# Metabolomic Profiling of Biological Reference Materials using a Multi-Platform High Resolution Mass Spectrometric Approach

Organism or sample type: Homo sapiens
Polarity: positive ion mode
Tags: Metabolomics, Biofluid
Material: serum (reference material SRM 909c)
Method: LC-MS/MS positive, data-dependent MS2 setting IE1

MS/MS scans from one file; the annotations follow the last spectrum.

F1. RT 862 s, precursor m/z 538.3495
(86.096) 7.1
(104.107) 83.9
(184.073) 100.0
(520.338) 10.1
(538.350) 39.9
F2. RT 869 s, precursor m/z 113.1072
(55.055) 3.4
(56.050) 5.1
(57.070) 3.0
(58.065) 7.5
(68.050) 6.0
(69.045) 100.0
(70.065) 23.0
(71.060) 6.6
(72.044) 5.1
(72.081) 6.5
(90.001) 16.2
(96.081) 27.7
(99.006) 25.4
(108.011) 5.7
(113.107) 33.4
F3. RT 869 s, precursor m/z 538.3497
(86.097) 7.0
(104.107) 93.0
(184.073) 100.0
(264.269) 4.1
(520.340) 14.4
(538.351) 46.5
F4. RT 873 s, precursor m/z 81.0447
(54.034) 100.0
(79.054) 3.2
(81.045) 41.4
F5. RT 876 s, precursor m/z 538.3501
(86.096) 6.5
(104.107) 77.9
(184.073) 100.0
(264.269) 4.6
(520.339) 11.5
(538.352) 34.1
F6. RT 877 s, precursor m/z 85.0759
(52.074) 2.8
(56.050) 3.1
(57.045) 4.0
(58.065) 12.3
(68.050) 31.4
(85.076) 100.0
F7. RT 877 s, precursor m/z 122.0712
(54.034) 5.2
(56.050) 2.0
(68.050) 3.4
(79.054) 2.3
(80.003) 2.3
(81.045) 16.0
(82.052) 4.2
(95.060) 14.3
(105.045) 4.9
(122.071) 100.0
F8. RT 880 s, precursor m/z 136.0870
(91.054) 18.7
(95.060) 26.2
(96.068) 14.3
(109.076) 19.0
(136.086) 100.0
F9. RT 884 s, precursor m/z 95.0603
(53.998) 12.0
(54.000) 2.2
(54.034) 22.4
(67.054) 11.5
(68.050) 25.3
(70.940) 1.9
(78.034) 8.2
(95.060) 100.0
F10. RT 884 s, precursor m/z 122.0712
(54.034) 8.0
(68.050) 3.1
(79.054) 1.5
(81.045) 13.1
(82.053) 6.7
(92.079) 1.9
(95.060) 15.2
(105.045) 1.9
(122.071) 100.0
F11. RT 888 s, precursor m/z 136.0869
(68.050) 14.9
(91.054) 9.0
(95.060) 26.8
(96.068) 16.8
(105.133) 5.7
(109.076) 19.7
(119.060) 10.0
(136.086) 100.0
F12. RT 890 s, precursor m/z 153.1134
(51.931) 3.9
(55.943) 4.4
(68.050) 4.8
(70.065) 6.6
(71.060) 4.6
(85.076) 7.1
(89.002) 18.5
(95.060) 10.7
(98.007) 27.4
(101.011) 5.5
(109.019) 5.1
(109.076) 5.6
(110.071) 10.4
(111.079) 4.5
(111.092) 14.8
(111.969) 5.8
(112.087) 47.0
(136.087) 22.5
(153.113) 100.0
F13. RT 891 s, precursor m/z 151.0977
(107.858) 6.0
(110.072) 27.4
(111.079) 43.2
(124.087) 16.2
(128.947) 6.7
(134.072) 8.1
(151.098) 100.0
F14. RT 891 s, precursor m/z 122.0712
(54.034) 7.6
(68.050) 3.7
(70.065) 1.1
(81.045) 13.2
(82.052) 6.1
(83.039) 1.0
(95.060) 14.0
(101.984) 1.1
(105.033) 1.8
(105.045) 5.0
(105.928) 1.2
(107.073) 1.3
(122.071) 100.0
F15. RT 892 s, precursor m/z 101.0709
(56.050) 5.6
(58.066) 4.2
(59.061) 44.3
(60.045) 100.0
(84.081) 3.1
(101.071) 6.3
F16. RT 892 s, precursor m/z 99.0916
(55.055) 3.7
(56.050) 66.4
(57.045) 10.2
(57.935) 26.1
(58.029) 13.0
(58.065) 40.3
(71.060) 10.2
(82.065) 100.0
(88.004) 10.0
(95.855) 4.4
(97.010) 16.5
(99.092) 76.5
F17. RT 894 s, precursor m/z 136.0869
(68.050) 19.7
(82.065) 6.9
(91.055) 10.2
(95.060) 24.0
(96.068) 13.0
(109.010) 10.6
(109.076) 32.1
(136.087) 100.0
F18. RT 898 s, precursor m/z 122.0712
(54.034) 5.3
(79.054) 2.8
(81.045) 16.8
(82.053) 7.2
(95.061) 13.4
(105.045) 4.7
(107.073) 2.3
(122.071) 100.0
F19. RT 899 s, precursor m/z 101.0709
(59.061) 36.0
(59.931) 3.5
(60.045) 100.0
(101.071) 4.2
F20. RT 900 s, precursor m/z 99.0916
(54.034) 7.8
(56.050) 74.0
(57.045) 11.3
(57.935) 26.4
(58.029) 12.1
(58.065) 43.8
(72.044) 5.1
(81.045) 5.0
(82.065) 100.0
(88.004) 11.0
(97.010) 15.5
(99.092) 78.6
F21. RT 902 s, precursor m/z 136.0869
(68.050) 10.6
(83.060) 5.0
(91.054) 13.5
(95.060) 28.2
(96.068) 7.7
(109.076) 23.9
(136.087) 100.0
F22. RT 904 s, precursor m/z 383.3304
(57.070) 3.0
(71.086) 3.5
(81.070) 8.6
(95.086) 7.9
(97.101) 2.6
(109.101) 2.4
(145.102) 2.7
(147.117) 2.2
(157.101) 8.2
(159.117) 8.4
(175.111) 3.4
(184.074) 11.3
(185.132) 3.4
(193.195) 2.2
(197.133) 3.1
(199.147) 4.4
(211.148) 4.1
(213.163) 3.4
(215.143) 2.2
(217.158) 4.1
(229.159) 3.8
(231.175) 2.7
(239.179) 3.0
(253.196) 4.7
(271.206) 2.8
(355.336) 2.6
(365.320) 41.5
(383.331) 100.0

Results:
F1 (538.3495): Lipid LPC 18:1;O (C26H52NO8P, [M+H]+); chains and positions are not fixed.
Assigned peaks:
  86.096 C5H12N+
  104.107 C5H14NO+
  184.073 C5H15NO4P+
  520.338 C26H51NO7P+ (loss of H2O)
  538.350 precursor
F2 (113.1072): Likely formula C6H12N2 ([M+H]+, ion C6H13N2+).
Assigned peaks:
  56.050 C3H6N+ (loss of C3H7N)
  58.065 C3H8N+ (loss of C3H5N)
  68.050 C4H6N+ (loss of C2H7N)
  69.045 C3H5N2+ (loss of C3H8)
  70.065 C4H8N+ (loss of C2H5N)
  71.060 C3H7N2+ (loss of C3H6)
  72.081 C4H10N+ (loss of C2H3N)
  96.081 C6H10N+ (loss of NH3)
  113.107 precursor
F3 (538.3497): Lipid LPC 18:1;O (C26H52NO8P, [M+H]+); chains and positions are not fixed.
Assigned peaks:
  86.097 C5H12N+
  104.107 C5H14NO+
  184.073 C5H15NO4P+
  264.269 C18H34N+
  520.340 C26H51NO7P+ (loss of H2O)
  538.351 precursor
F4 (81.0447): Likely formula C4H4N2 ([M+H]+, ion C4H5N2+).
Structure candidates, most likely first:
  Pyrimidine, c1cncnc1 as [M+H]+: 0.34
  1H-imidazol-5-ylmethanol, OCc1cnc[nH]1 as [M+H-H2O]+: 0.07
  Pyrazine, c1cnccn1 as [M+H]+: 0.03
  not listed: 0.56
Assigned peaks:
  54.034 C3H4N+ (loss of HCN)
  81.045 precursor
F5 (538.3501): Lipid LPC 18:1;O (C26H52NO8P, [M+H]+); chains and positions are not fixed.
Assigned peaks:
  86.096 C5H12N+
  104.107 C5H14NO+
  184.073 C5H15NO4P+
  264.269 C18H34N+
  520.339 C26H51NO7P+ (loss of H2O)
  538.352 precursor
F6 (85.0759): Ion formula C4H9N2+; adduct and structure open.
Structure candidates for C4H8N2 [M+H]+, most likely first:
  4-aminobutanenitrile, N#CCCCN: 0.23
  3,4-dihydro-2H-pyrrol-5-amine, NC1=NCCC1: 0.04
  not listed: 0.73
Assigned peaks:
  56.050 C3H6N+ (loss of CH3N)
  57.045 C2H5N2+ (loss of C2H4)
  58.065 C3H8N+ (loss of HCN)
  68.050 C4H6N+ (loss of NH3)
  85.076 precursor
F7 (122.0712): Ion formula C6H8N3+; adduct and structure open.
Assigned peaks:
  54.034 C3H4N+ (loss of C3H4N2)
  56.050 C3H6N+ (loss of C3H2N2)
  68.050 C4H6N+ (loss of C2H2N2)
  81.045 C4H5N2+ (loss of C2H3N)
  95.060 C5H7N2+ (loss of HCN)
  105.045 C6H5N2+ (loss of NH3)
  122.071 precursor
F8 (136.0870): Ion formula C7H10N3+; adduct and structure open.
Assigned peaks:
  95.060 C5H7N2+ (loss of C2H3N)
  109.076 C6H9N2+ (loss of HCN)
  136.086 precursor
F9 (95.0603): Ion formula C5H7N2+; adduct and structure open.
Assigned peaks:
  54.034 C3H4N+ (loss of C2H3N)
  68.050 C4H6N+ (loss of HCN)
  78.034 C5H4N+ (loss of NH3)
  95.060 precursor
F10 (122.0712): Ion formula C6H8N3+; adduct and structure open.
Assigned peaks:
  54.034 C3H4N+ (loss of C3H4N2)
  68.050 C4H6N+ (loss of C2H2N2)
  81.045 C4H5N2+ (loss of C2H3N)
  95.060 C5H7N2+ (loss of HCN)
  105.045 C6H5N2+ (loss of NH3)
  122.071 precursor
F11 (136.0869): Ion formula C7H10N3+; adduct and structure open.
Assigned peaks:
  68.050 C4H6N+ (loss of C3H4N2)
  95.060 C5H7N2+ (loss of C2H3N)
  109.076 C6H9N2+ (loss of HCN)
  119.060 C7H7N2+ (loss of NH3)
  136.086 precursor
F12 (153.1134): Ion formula C7H13N4+; adduct and structure open.
Assigned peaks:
  68.050 C4H6N+ (loss of C3H7N3)
  70.065 C4H8N+ (loss of C3H5N3)
  71.060 C3H7N2+ (loss of C4H6N2)
  85.076 C4H9N2+ (loss of C3H4N2)
  95.060 C5H7N2+ (loss of C2H6N2)
  109.076 C6H9N2+ (loss of CH4N2)
  110.071 C5H8N3+ (loss of C2H5N)
  111.092 C6H11N2+ (loss of CH2N2)
  112.087 C5H10N3+ (loss of C2H3N)
  136.087 C7H10N3+ (loss of NH3)
  153.113 precursor
F13 (151.0977): Ion formula C7H11N4+; adduct and structure open.
Assigned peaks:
  110.072 C5H8N3+ (loss of C2H3N)
  124.087 C6H10N3+ (loss of HCN)
  134.072 C7H8N3+ (loss of NH3)
  151.098 precursor
F14 (122.0712): Ion formula C6H8N3+; adduct and structure open.
Assigned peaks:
  54.034 C3H4N+ (loss of C3H4N2)
  68.050 C4H6N+ (loss of C2H2N2)
  81.045 C4H5N2+ (loss of C2H3N)
  95.060 C5H7N2+ (loss of HCN)
  105.045 C6H5N2+ (loss of NH3)
  122.071 precursor
F15 (101.0709): Ion formula C4H9N2O+; adduct and structure open.
Assigned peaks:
  56.050 C3H6N+ (loss of CH3NO)
  58.066 C3H8N+ (loss of HNCO)
  59.061 C2H7N2+ (loss of C2H2O)
  60.045 C2H6NO+ (loss of C2H3N)
  101.071 precursor
F16 (99.0916): Ion formula C5H11N2+; adduct and structure open.
Assigned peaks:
  56.050 C3H6N+ (loss of C2H5N)
  57.045 C2H5N2+ (loss of C3H6)
  58.065 C3H8N+ (loss of C2H3N)
  71.060 C3H7N2+ (loss of C2H4)
  82.065 C5H8N+ (loss of NH3)
  99.092 precursor
F17 (136.0869): Ion formula C7H10N3+; adduct and structure open.
Assigned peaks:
  68.050 C4H6N+ (loss of C3H4N2)
  82.065 C5H8N+ (loss of C2H2N2)
  95.060 C5H7N2+ (loss of C2H3N)
  109.076 C6H9N2+ (loss of HCN)
  136.087 precursor
F18 (122.0712): Ion formula C6H8N3+; adduct and structure open.
Assigned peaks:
  54.034 C3H4N+ (loss of C3H4N2)
  81.045 C4H5N2+ (loss of C2H3N)
  95.061 C5H7N2+ (loss of HCN)
  105.045 C6H5N2+ (loss of NH3)
  122.071 precursor
F19 (101.0709): Ion formula C4H9N2O+; adduct and structure open.
Assigned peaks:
  59.061 C2H7N2+ (loss of C2H2O)
  60.045 C2H6NO+ (loss of C2H3N)
  101.071 precursor
F20 (99.0916): Ion formula C5H11N2+; adduct and structure open.
Assigned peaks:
  54.034 C3H4N+ (loss of C2H7N)
  56.050 C3H6N+ (loss of C2H5N)
  57.045 C2H5N2+ (loss of C3H6)
  58.065 C3H8N+ (loss of C2H3N)
  82.065 C5H8N+ (loss of NH3)
  99.092 precursor
F21 (136.0869): Ion formula C7H10N3+; adduct and structure open.
Assigned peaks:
  68.050 C4H6N+ (loss of C3H4N2)
  83.060 C4H7N2+ (loss of C3H3N)
  95.060 C5H7N2+ (loss of C2H3N)
  109.076 C6H9N2+ (loss of HCN)
  136.087 precursor
F22 (383.3304): Ion formula C27H43O+; adduct and structure open.
Structure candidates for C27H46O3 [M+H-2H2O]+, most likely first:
  cholestan-6-oxo-3,5-diol (LMST01010126), CC(C)CCCC(C)C1CCC2C3CC(=O)C4(O)CC(O)CCC4(C)C3CCC12C: 0.08
  CC(C)CCCC(C)C1CCC2C3C(O)C(O)C4=CC(O)CCC4(C)C3CCC12C: 0.04
  not listed: 0.88
Assigned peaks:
  57.070 C4H9+
  71.086 C5H11+
  81.070 C6H9+
  95.086 C7H11+
  97.101 C7H13+
  109.101 C8H13+
  145.102 C11H13+
  147.117 C11H15+
  157.101 C12H13+
  159.117 C12H15+
  175.111 C12H15O+
  185.132 C14H17+
  193.195 C14H25+
  197.133 C15H17+
  199.147 C15H19+
  211.148 C16H19+
  213.163 C16H21+
  215.143 C15H19O+
  217.158 C15H21O+
  229.159 C16H21O+
  231.175 C16H23O+
  239.179 C18H23+
  253.196 C19H25+
  271.206 C19H27O+
  355.336 C26H43+ (loss of CO)
  365.320 C27H41+ (loss of H2O)
  383.331 precursor
